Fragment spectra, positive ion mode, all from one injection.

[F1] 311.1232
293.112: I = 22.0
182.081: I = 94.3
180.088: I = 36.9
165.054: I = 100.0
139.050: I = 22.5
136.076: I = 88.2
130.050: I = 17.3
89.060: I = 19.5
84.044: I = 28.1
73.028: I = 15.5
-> Formula C14H18N2O6, ion [M+H]+. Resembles Glutamyltyrosine (NC(CCC(O)=NC(Cc1ccc(O)cc1)C(=O)O)C(=O)O) but not peak for peak; possibly an isomer. Compound class: Organic acids and derivatives / Carboxylic acids and derivatives. It comes off at 0.6 min.
Peaks:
- 84.044 C4H6NO+
- 130.050 C5H8NO3+ loss of C9H11NO3
- 136.076 C8H10NO+ loss of C6H9NO5
- 165.054 C9H9O3+ loss of C5H10N2O3
- 182.081 C9H12NO3+ loss of C5H7NO3

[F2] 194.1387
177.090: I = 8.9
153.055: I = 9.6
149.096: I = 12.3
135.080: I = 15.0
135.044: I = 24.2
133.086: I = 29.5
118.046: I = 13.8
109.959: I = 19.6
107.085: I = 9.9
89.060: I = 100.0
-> Composition C8H20NO4+; not identified further. (p = 0.95). It comes off at 0.9 min.
Peaks:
- 89.060 C4H9O2+ loss of C4H11NO2
- 133.086 C6H13O3+ loss of C2H7NO

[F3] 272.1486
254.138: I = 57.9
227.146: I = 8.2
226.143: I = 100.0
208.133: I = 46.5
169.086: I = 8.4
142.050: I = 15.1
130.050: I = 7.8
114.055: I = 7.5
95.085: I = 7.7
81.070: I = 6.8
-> Likely formula C13H21NO5 ([M+H]+, ion C13H22NO5+). Class: Carboxylic acids and derivatives. (p = 0.78). It comes off at 3.2 min.
Peaks:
- 81.070 C6H9+ loss of C7H13NO5
- 95.085 C7H11+ loss of C6H11NO5
- 114.055 C5H8NO2+ loss of C8H14O3
- 130.050 C5H8NO3+ loss of C8H14O2
- 142.050 C6H8NO3+ loss of C7H14O2
- 169.086 C9H13O3+ loss of C4H9NO2
- 208.133 C12H18NO2+ loss of CH2O2 + H2O
- 226.143 C12H20NO3+ loss of CH2O2
- 254.138 C13H20NO4+ loss of H2O

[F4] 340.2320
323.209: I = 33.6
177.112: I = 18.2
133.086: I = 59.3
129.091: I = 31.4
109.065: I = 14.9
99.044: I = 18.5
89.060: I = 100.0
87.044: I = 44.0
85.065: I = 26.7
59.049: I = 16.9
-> Likely formula C15H30O7 ([M+NH4]+, ion C15H34NO7+). (p = 0.90). It comes off at 3.3 min.
Peaks:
- 59.049 C3H7O+
- 85.065 C5H9O+
- 87.044 C4H7O2+
- 89.060 C4H9O2+
- 99.044 C5H7O2+
- 109.065 C7H9O+
- 129.091 C7H13O2+
- 133.086 C6H13O3+
- 177.112 C8H17O4+ loss of C7H17NO3
Ranked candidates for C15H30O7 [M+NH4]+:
- C=CCOCCOCCOCCOCCOCCOCCO 54%
- C=C(C)OCCOCCOCCOCCOCCOCCO 4%
- other 42%

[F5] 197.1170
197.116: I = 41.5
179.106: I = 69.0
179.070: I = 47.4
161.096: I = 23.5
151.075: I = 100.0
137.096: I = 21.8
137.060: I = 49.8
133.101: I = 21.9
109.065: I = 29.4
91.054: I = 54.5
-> Composition C11H17O3+; not identified further. (p = 1.00). It comes off at 3.1 min.
Peaks:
- 91.054 C7H7+ loss of C4H10O3
- 109.065 C7H9O+ loss of C4H8O2
- 133.101 C10H13+ loss of CH2O2 + H2O
- 137.060 C8H9O2+ loss of C3H8O
- 137.096 C9H13O+ loss of C2H4O2
- 151.075 C9H11O2+ loss of C2H6O
- 161.096 C11H13O+ loss of 2 H2O
- 179.106 C11H15O2+ loss of H2O
- 197.116 C11H17O3+ (precursor)

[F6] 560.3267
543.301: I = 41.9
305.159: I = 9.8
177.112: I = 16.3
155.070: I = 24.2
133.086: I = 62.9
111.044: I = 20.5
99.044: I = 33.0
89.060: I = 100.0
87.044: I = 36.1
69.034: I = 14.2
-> Likely formula C24H46O13 ([M+NH4]+, ion C24H50NO13+). (p = 0.97). It comes off at 3.1 min.
Peaks:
- 69.034 C4H5O+
- 87.044 C4H7O2+
- 89.060 C4H9O2+
- 99.044 C5H7O2+
- 111.044 C6H7O2+
- 133.086 C6H13O3+
- 155.070 C8H11O3+
- 177.112 C8H17O4+
- 305.159 C14H25O7+
- 543.301 C24H47O13+ loss of NH3

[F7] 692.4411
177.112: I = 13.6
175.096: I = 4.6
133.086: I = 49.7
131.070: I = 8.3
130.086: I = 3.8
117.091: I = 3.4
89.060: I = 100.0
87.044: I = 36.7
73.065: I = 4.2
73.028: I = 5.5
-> Likely formula C31H62O15 ([M+NH4]+, ion C31H66NO15+). (p = 0.98). It comes off at 4.3 min.
Peaks:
- 73.028 C3H5O2+
- 73.065 C4H9O+
- 87.044 C4H7O2+
- 89.060 C4H9O2+
- 131.070 C6H11O3+
- 133.086 C6H13O3+
- 175.096 C8H15O4+
- 177.112 C8H17O4+
Ranked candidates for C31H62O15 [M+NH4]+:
- C=CCOCCOCCOCCOCCOCCOCCOCCOCCOCCOCCOCCOCCOCCOCCO 26%
- CC(C)(C)OC(=O)CCOCCOCCOCCOCCOCCOCCOCCOCCOCCOCCOCCOCCO 20%
- COC(=O)CCOCCOCCOCCOCCOCCOCCOCCOCCOCCOCCOCCOCCOC(C)C 5%
- other 49%

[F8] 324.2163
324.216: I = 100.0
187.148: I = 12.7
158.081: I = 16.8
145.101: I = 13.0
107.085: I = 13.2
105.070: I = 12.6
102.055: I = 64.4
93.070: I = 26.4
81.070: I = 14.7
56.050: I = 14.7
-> Ion formula probably C18H30NO4+. (p = 0.79). It comes off at 4.4 min.
Peaks:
- 56.050 C3H6N+
- 81.070 C6H9+
- 93.070 C7H9+
- 102.055 C4H8NO2+
- 105.070 C8H9+
- 107.085 C8H11+
- 145.101 C11H13+ loss of C7H17NO4
- 158.081 C7H12NO3+ loss of C11H18O
- 187.148 C14H19+ loss of C4H11NO4
- 324.216 C18H30NO4+ (precursor)

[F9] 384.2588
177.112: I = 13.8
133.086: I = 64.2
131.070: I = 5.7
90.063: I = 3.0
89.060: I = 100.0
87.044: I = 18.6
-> Likely formula C17H34O8 ([M+NH4]+, ion C17H38NO8+). Class: Organooxygen compounds. (p = 0.92). It comes off at 3.8 min.
Peaks:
- 87.044 C4H7O2+
- 89.060 C4H9O2+
- 131.070 C6H11O3+
- 133.086 C6H13O3+
- 177.112 C8H17O4+
Ranked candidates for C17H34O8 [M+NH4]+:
- C=C(C)OCCOCCOCCOCCOCCOCCOCCO 20%
- CC1(C)OCCOCCOCCOCCOCCOCCOCCO1 (in silico) 15%
- other 65%

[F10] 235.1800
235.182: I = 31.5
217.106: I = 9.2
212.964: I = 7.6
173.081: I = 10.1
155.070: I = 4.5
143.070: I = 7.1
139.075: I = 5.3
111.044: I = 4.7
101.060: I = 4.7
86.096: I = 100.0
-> Likely formula C14H22N2O ([M+H]+, ion C14H23N2O+). (p = 0.91). It comes off at 2.0 min.
Peaks:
- 86.096 C5H12N+ loss of C9H11NO
- 235.182 C14H23N2O+ (precursor)

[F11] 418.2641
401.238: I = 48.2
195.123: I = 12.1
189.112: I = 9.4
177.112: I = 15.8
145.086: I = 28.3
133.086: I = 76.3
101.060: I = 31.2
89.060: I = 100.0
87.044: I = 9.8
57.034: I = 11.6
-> Likely formula C17H36O10 ([M+NH4]+, ion C17H40NO10+). Class: Glycerolipids. (p = 0.99). It comes off at 2.4 min.
Peaks:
- 57.034 C3H5O+
- 87.044 C4H7O2+
- 89.060 C4H9O2+
- 101.060 C5H9O2+
- 133.086 C6H13O3+
- 145.086 C7H13O3+
- 177.112 C8H17O4+
- 189.112 C9H17O4+
- 195.123 C8H19O5+
- 401.238 C17H37O10+ loss of NH3
Ranked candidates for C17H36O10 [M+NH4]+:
- OCCOCCOCCOCCOCCOCC(O)COCCOCCO (in silico) 8%
- OCCOCCOCCOCCOCC(O)COCCOCCOCCO (in silico) 7%
- other 85%

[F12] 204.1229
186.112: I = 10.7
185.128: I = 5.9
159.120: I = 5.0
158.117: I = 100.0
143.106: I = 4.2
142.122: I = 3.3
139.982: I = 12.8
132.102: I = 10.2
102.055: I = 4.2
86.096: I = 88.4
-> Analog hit: N-acetyl-l-leucine | CC(O)=NC(CC(C)C)C(=O)O | [M+H]+ | delta +30.0106 | +CH2O. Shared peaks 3, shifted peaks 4. Likely C9H17NO4, observed as [M+H]+. Treat the relationship as a lead only. It comes off at 2.8 min.
Peaks:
- 86.096 C5H12N+ loss of C4H6O4
- 132.102 C6H14NO2+ loss of C3H4O2
- 158.117 C8H16NO2+ loss of CH2O2
- 186.112 C9H16NO3+ loss of H2O

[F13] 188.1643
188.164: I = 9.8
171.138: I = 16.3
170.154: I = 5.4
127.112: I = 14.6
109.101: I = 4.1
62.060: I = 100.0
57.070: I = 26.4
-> Composition C10H22NO2+; not identified further. (p = 1.00). It comes off at 4.1 min.
Peaks:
- 57.070 C4H9+ loss of C6H13NO2
- 62.060 C2H8NO+ loss of C8H14O
- 109.101 C8H13+ loss of C2H9NO2
- 127.112 C8H15O+ loss of C2H7NO
- 170.154 C10H20NO+ loss of H2O
- 171.138 C10H19O2+ loss of NH3
- 188.164 C10H22NO2+ (precursor)

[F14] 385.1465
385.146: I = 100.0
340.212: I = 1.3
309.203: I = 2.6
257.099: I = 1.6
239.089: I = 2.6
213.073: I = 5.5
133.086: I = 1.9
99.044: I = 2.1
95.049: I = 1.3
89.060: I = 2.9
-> Likely formula C16H26O9 ([M+Na]+, ion C16H26NaO9+). (p = 0.95). It comes off at 3.7 min.
Peaks:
- 89.060 C4H9O2+
- 95.049 C6H7O+
- 99.044 C5H7O2+
- 133.086 C6H13O3+
- 213.073 C8H14NaO5+ loss of C8H12O4
- 239.089 C10H16NaO5+ loss of C6H10O4
- 257.099 C10H18NaO6+ loss of C6H8O3
- 385.146 C16H26NaO9+ (precursor)

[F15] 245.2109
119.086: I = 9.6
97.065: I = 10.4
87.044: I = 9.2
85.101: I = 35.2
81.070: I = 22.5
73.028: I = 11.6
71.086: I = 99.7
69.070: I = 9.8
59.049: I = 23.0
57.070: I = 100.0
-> Likely formula C14H28O3 ([M+H]+, ion C14H29O3+). Class: Fatty Acyls. (p = 0.97). It comes off at 0.1 min.
Peaks:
- 57.070 C4H9+ loss of C10H20O3
- 59.049 C3H7O+ loss of C11H22O2
- 69.070 C5H9+ loss of C9H20O3
- 71.086 C5H11+ loss of C9H18O3
- 73.028 C3H5O2+ loss of C11H24O
- 81.070 C6H9+ loss of C8H20O3
- 85.101 C6H13+ loss of C8H16O3
- 87.044 C4H7O2+ loss of C10H22O
- 97.065 C6H9O+ loss of C8H20O2
- 119.086 C9H11+ loss of C5H18O3

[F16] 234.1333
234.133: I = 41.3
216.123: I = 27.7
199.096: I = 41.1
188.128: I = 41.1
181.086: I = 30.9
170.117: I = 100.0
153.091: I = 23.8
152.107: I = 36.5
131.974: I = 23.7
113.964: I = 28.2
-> Likely formula C10H19NO5 ([M+H]+, ion C10H20NO5+). Class: Carboxylic acids and derivatives. (p = 0.97). It comes off at 0.7 min.
Peaks:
- 152.107 C9H14NO+ loss of CH6O4
- 153.091 C9H13O2+ loss of CH7NO3
- 170.117 C9H16NO2+ loss of CH2O2 + H2O
- 181.086 C10H13O3+ loss of 2 H2O + NH3
- 188.128 C9H18NO3+ loss of CH2O2
- 199.096 C10H15O4+ loss of H2O + NH3
- 216.123 C10H18NO4+ loss of H2O
- 234.133 C10H20NO5+ (precursor)

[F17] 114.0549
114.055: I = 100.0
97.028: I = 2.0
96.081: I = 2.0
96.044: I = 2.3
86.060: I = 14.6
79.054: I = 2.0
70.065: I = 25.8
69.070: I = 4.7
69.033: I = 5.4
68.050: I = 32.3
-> Composition C5H8NO2+; not identified further. (p = 1.00). It comes off at 0.4 min.
Peaks:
- 68.050 C4H6N+ loss of CH2O2
- 69.033 C4H5O+ loss of CH3NO
- 70.065 C4H8N+ loss of CO2
- 86.060 C4H8NO+ loss of CO
- 96.044 C5H6NO+ loss of H2O
- 97.028 C5H5O2+ loss of NH3
- 114.055 C5H8NO2+ (precursor)

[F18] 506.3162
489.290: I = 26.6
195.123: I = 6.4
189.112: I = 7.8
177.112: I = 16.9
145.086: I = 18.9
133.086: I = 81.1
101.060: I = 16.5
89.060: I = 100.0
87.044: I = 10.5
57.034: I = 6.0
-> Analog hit: dodecaethylene glycol | OCCOCCOCCOCCOCCOCCOCCOCCOCCOCCOCCOCCO | [M+NH4]+ | delta -58.0419 | -C3H6O. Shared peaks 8, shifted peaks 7. Ion C21H48NO12+, neutral C21H44O12. The formula is firmer than the structure. It comes off at 2.8 min.
Peaks:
- 87.044 C4H7O2+
- 89.060 C4H9O2+
- 133.086 C6H13O3+
- 177.112 C8H17O4+
- 489.290 C21H45O12+ loss of NH3

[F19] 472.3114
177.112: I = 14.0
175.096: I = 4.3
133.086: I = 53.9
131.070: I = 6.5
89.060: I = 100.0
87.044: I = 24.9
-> Likely formula C21H42O10 ([M+NH4]+, ion C21H46NO10+). Class: Organooxygen compounds. (p = 0.91). It comes off at 4.0 min.
Peaks:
- 87.044 C4H7O2+
- 89.060 C4H9O2+
- 131.070 C6H11O3+
- 133.086 C6H13O3+
- 175.096 C8H15O4+
- 177.112 C8H17O4+
Ranked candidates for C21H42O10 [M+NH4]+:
- C=C(C)OCCOCCOCCOCCOCCOCCOCCOCCOCCO (in silico) 8%
- CC1(C)OCCOCCOCCOCCOCCOCCOCCOCCOCCO1 (in silico) 4%
- other 88%

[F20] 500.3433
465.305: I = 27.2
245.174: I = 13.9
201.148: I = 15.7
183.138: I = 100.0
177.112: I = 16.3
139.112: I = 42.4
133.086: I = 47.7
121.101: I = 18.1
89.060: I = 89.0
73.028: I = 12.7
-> Likely formula C23H46O10 ([M+NH4]+, ion C23H50NO10+). (p = 0.97). It comes off at 4.4 min.
Peaks:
- 73.028 C3H5O2+
- 89.060 C4H9O2+
- 121.101 C9H13+
- 133.086 C6H13O3+
- 139.112 C9H15O+
- 177.112 C8H17O4+
- 183.138 C11H19O2+
- 201.148 C11H21O3+
- 245.174 C13H25O4+
- 465.305 C23H45O9+ loss of H2O + NH3

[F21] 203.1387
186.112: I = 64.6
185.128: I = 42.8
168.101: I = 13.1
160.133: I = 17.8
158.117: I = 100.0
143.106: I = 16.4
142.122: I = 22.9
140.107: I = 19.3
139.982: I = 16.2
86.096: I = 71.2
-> Composition C9H19N2O3+; not identified further. (p = 0.99). It comes off at 2.7 min.
Peaks:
- 86.096 C5H12N+ loss of C4H7NO3
- 140.107 C8H14NO+ loss of CH5NO2
- 142.122 C8H16NO+ loss of CH3NO2
- 143.106 C8H15O2+ loss of CH4N2O
- 158.117 C8H16NO2+ loss of CH3NO
- 160.133 C8H18NO2+ loss of HNCO
- 168.101 C9H14NO2+ loss of H2O + NH3
- 185.128 C9H17N2O2+ loss of H2O
- 186.112 C9H16NO3+ loss of NH3

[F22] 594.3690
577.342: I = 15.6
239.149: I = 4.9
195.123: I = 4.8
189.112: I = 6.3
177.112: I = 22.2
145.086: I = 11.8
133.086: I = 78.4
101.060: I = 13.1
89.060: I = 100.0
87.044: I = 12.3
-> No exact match. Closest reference: dodecaethylene glycol, OCCOCCOCCOCCOCCOCCOCCOCCOCCOCCOCCOCCO ([M+NH4]+ 564.3590), shifted by +30.0106 (+CH2O). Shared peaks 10, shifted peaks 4. Formula C25H52O14, [M+NH4]+. The formula is firmer than the structure. It comes off at 3.1 min.
Peaks:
- 87.044 C4H7O2+
- 89.060 C4H9O2+
- 133.086 C6H13O3+
- 177.112 C8H17O4+
- 577.342 C25H53O14+ loss of NH3

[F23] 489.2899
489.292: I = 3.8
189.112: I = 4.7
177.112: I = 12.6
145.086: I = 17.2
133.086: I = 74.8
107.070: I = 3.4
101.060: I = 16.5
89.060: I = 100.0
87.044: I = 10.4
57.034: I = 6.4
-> Composition C21H45O12+; not identified further. (p = 0.97). It comes off at 2.9 min.
Peaks:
- 57.034 C3H5O+
- 87.044 C4H7O2+
- 89.060 C4H9O2+
- 101.060 C5H9O2+
- 133.086 C6H13O3+
- 145.086 C7H13O3+
- 177.112 C8H17O4+
- 189.112 C9H17O4+
- 489.292 C21H45O12+ (precursor)

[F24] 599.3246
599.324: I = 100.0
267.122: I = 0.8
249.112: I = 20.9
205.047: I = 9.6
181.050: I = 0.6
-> Likely formula C25H52O14 ([M+Na]+, ion C25H52NaO14+). Class: Glycerolipids. This ion alone may not settle the call. (p = 0.91). It comes off at 3.1 min.
Peaks:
- 249.112 C14H17O4+
- 599.324 C25H52NaO14+ (precursor)

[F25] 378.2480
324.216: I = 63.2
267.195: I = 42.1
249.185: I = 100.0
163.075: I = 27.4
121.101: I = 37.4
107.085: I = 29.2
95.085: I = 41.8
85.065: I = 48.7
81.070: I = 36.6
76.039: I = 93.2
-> Composition C18H36NO7+; not identified further. Class: Carboxylic acids and derivatives. (p = 0.96). It comes off at 3.0 min.
Peaks:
- 76.039 C2H6NO2+
- 81.070 C6H9+
- 85.065 C5H9O+
- 95.085 C7H11+
- 107.085 C8H11+
- 121.101 C9H13+
- 163.075 C10H11O2+
- 249.185 C16H25O2+ loss of C2H11NO5
- 267.195 C16H27O3+ loss of C2H9NO4
- 324.216 C18H30NO4+ loss of 3 H2O

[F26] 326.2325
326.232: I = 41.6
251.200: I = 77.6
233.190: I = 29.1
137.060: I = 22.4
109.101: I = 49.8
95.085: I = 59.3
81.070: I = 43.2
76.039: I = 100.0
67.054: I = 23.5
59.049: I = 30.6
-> Composition C18H32NO4+; not identified further. Class: Carboxylic acids and derivatives. (p = 0.99). It comes off at 3.7 min.
Peaks:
- 59.049 C3H7O+
- 67.054 C5H7+
- 76.039 C2H6NO2+
- 81.070 C6H9+
- 95.085 C7H11+
- 109.101 C8H13+
- 137.060 C8H9O2+ loss of C10H23NO2
- 233.190 C16H25O+ loss of C2H7NO3
- 251.200 C16H27O2+ loss of C2H5NO2
- 326.232 C18H32NO4+ (precursor)

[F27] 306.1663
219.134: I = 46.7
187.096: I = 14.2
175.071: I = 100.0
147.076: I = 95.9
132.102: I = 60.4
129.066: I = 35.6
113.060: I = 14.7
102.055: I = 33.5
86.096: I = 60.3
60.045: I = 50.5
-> Likely formula C12H23N3O6 ([M+H]+, ion C12H24N3O6+). Class: Polypeptides. (p = 0.98). It comes off at 0.6 min.
Peaks:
- 60.045 C2H6NO+
- 86.096 C5H12N+
- 102.055 C4H8NO2+
- 113.060 C6H9O2+ loss of C6H15N3O4
- 129.066 C5H9N2O2+ loss of C7H15NO4
- 132.102 C6H14NO2+ loss of C6H10N2O4
- 147.076 C5H11N2O3+ loss of C7H13NO3
- 175.071 C6H11N2O4+ loss of C6H13NO2
- 187.096 C9H15O4+ loss of C3H9N3O2
- 219.134 C9H19N2O4+ loss of C3H5NO2
Ranked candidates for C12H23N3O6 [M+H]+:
- Ser-Ser-Leu, CC(C)CC(NC(=O)C(CO)NC(=O)C(N)CO)C(=O)O 49%
- Ser-Ser-Ile, CCC(C)C(NC(=O)C(CO)NC(=O)C(N)CO)C(=O)O 10%
- other 41%

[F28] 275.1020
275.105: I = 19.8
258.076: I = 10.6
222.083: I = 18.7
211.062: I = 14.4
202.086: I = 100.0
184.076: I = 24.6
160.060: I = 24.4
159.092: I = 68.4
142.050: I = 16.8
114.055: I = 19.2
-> Likely formula C14H14N2O4 ([M+H]+, ion C14H15N2O4+). (p = 0.88). It comes off at 2.6 min.
Peaks:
- 114.055 C5H8NO2+ loss of C9H7NO2
- 142.050 C6H8NO3+ loss of C8H7NO
- 159.092 C10H11N2+ loss of C4H4O4
- 160.060 C6H10NO4+ loss of C8H5N
- 184.076 C12H10NO+ loss of C2H5NO3
- 202.086 C12H12NO2+ loss of C2H3NO2
- 211.062 C13H9NO2+•
- 258.076 C14H12NO4+ loss of NH3
- 275.105 C14H15N2O4+ (precursor)
Ranked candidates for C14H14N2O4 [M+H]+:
- CC1(C(=O)O)NC(C(=O)O)Cc2c1[nH]c1ccccc21 15%
- O=C(O)CC1NC(C(=O)O)Cc2c1[nH]c1ccccc21 (in silico) 11%
- other 74%

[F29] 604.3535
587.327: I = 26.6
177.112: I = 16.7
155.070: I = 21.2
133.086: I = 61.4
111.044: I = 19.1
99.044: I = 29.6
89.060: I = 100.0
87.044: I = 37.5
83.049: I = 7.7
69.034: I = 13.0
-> Likely formula C26H50O14 ([M+NH4]+, ion C26H54NO14+). (p = 0.96). It comes off at 3.2 min.
Peaks:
- 69.034 C4H5O+
- 83.049 C5H7O+
- 87.044 C4H7O2+
- 89.060 C4H9O2+
- 99.044 C5H7O2+
- 111.044 C6H7O2+
- 133.086 C6H13O3+
- 155.070 C8H11O3+
- 177.112 C8H17O4+
- 587.327 C26H51O14+ loss of NH3

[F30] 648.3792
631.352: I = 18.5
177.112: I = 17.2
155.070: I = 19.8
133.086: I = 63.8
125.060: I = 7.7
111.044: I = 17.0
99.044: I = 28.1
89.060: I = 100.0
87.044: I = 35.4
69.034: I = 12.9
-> Likely formula C28H54O15 ([M+NH4]+, ion C28H58NO15+). (p = 0.97). It comes off at 3.3 min.
Peaks:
- 69.034 C4H5O+
- 87.044 C4H7O2+
- 89.060 C4H9O2+
- 99.044 C5H7O2+
- 111.044 C6H7O2+
- 125.060 C7H9O2+
- 133.086 C6H13O3+
- 155.070 C8H11O3+
- 177.112 C8H17O4+
- 631.352 C28H55O15+ loss of NH3
Ranked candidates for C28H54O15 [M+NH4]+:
- OCCOCCOCCOCCOCCOCCOC1COC2C(OCCOCCOCCOCCOCCO)COC12 (in silico) 14%
- other 86%

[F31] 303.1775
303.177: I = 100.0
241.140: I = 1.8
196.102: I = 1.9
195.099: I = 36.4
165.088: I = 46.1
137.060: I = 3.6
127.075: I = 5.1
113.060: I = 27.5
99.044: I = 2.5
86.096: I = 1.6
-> Composition C11H23N6O4+; not identified further. (p = 0.90). It comes off at 3.0 min.
Peaks:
- 99.044 C5H7O2+
- 113.060 C6H9O2+ loss of C5H14N6O2
- 127.075 C7H11O2+ loss of C4H12N6O2
- 165.088 C6H9N6+ loss of C5H14O4
- 303.177 C11H23N6O4+ (precursor)

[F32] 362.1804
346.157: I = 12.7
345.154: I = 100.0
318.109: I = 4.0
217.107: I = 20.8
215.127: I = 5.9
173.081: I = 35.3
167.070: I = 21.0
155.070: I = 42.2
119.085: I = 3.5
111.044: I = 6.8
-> Likely formula C16H24O8 ([M+NH4]+, ion C16H28NO8+). (p = 0.99). It comes off at 4.5 min.
Peaks:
- 111.044 C6H7O2+
- 155.070 C8H11O3+
- 167.070 C9H11O3+ loss of C7H17NO5
- 173.081 C8H13O4+ loss of C8H15NO4
- 215.127 C11H19O4+ loss of C5H9NO4
- 217.107 C10H17O5+ loss of C6H11NO3
- 345.154 C16H25O8+ loss of NH3
Ranked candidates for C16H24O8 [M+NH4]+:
- 1,4,11,14-tetraoxacycloicosane-5,10,15,20-tetrone, O=C1CCCCC(=O)OCCOC(=O)CCCCC(=O)OCCO1 20%
- CC1CC(=O)OC(C)CC(=O)OC(C)CC(=O)OC(C)CC(=O)O1 5%
- other 75%

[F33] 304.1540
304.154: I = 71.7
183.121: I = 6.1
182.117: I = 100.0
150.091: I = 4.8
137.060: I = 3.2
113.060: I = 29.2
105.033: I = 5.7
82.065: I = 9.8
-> Level 3: C17H21NO4 | [M+H]+ | Cocaine or isomer | COC(=O)C1C(OC(=O)c2ccccc2)CC2CCC1N2C. Belongs to Benzenoids / Benzene and substituted derivatives. It comes off at 3.3 min.
Peaks:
- 82.065 C5H8N+
- 105.033 C7H5O+ loss of C10H17NO3
- 150.091 C9H12NO+ loss of C8H10O3
- 182.117 C10H16NO2+ loss of C7H6O2
- 304.154 C17H22NO4+ (precursor)

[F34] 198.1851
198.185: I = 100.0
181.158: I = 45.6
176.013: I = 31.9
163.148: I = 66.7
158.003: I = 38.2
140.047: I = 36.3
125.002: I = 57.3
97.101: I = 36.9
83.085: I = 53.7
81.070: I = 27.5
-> Composition C12H24NO+; not identified further. (p = 0.99). It comes off at 4.5 min.
Peaks:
- 81.070 C6H9+ loss of C6H15NO
- 83.085 C6H11+ loss of C6H13NO
- 97.101 C7H13+ loss of C5H11NO
- 163.148 C12H19+ loss of H2O + NH3
- 181.158 C12H21O+ loss of NH3
- 198.185 C12H24NO+ (precursor)

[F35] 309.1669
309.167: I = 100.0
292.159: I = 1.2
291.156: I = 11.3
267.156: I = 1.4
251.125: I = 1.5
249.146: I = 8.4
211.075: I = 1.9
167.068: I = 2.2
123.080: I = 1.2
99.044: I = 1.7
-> Likely formula C15H26O5 ([M+Na]+, ion C15H26NaO5+). (p = 0.92). It comes off at 3.0 min.
Peaks:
- 99.044 C5H7O2+
- 123.080 C8H11O+ loss of C7H15NaO4
- 167.068 C7H12NaO3+ loss of C8H14O2
- 249.146 C13H22NaO3+ loss of C2H4O2
- 251.125 C12H20NaO4+ loss of C3H6O
- 267.156 C13H24NaO4+ loss of C2H2O
- 291.156 C15H24NaO4+ loss of H2O
- 309.167 C15H26NaO5+ (precursor)

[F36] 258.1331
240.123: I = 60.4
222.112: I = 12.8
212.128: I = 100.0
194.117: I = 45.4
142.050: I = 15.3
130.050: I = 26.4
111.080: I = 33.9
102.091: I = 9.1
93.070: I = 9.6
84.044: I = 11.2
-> Likely formula C12H19NO5 ([M+H]+, ion C12H20NO5+). Class: Carboxylic acids and derivatives. (p = 0.97). It comes off at 2.7 min.
Peaks:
- 84.044 C4H6NO+ loss of C8H14O4
- 93.070 C7H9+ loss of C5H11NO5
- 102.091 C5H12NO+ loss of C7H8O4
- 111.080 C7H11O+ loss of C5H9NO4
- 130.050 C5H8NO3+ loss of C7H12O2
- 142.050 C6H8NO3+ loss of C6H12O2
- 194.117 C11H16NO2+ loss of CH2O2 + H2O
- 212.128 C11H18NO3+ loss of CH2O2
- 222.112 C12H16NO3+ loss of 2 H2O
- 240.123 C12H18NO4+ loss of H2O
Ranked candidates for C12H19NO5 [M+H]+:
- 1-(6-carboxyhexyl)-5-oxopyrrolidine-2-carboxylic acid, O=C(O)CCCCCCN1C(=O)CCC1C(=O)O 13%
- other 87%

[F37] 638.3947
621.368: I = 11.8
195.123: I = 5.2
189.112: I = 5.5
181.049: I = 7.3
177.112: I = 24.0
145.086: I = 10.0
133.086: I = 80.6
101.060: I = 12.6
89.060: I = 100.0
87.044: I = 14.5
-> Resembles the [M+NH4]+ spectrum of HO-PEG13-OH (OCCOCCOCCOCCOCCOCCOCCOCCOCCOCCOCCOCCOCCO, m/z 608.3852); the precursor differs by +CH2O. 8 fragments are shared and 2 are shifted. So [M+NH4]+ of C27H56O15. The link is tentative. It comes off at 3.2 min.
Peaks:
- 87.044 C4H7O2+
- 89.060 C4H9O2+
- 133.086 C6H13O3+
- 177.112 C8H17O4+

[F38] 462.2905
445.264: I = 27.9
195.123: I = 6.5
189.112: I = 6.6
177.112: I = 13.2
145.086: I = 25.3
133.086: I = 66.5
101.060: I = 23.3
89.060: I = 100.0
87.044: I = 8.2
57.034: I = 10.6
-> Likely formula C19H40O11 ([M+NH4]+, ion C19H44NO11+). Class: Glycerolipids. (p = 0.98). It comes off at 2.6 min.
Peaks:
- 57.034 C3H5O+
- 87.044 C4H7O2+
- 89.060 C4H9O2+
- 101.060 C5H9O2+
- 133.086 C6H13O3+
- 145.086 C7H13O3+
- 177.112 C8H17O4+
- 189.112 C9H17O4+
- 195.123 C8H19O5+
- 445.264 C19H41O11+ loss of NH3
Ranked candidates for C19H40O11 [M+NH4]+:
- OCCOCCOCCOCCOCC(O)COCCOCCOCCOCCO (in silico) 6%
- OCCOCCOCCOCCOCCOCC(O)COCCOCCOCCO (in silico) 5%
- other 89%

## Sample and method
Source given for the study: built environment
Mass spectrometer: Q Exactive
Method: C18 positive ESI Q Exactive Plus
Setting: teaching building
Extract: 50% ethanol
Material: metal surface swab
Surface location: building_door_handle
Title: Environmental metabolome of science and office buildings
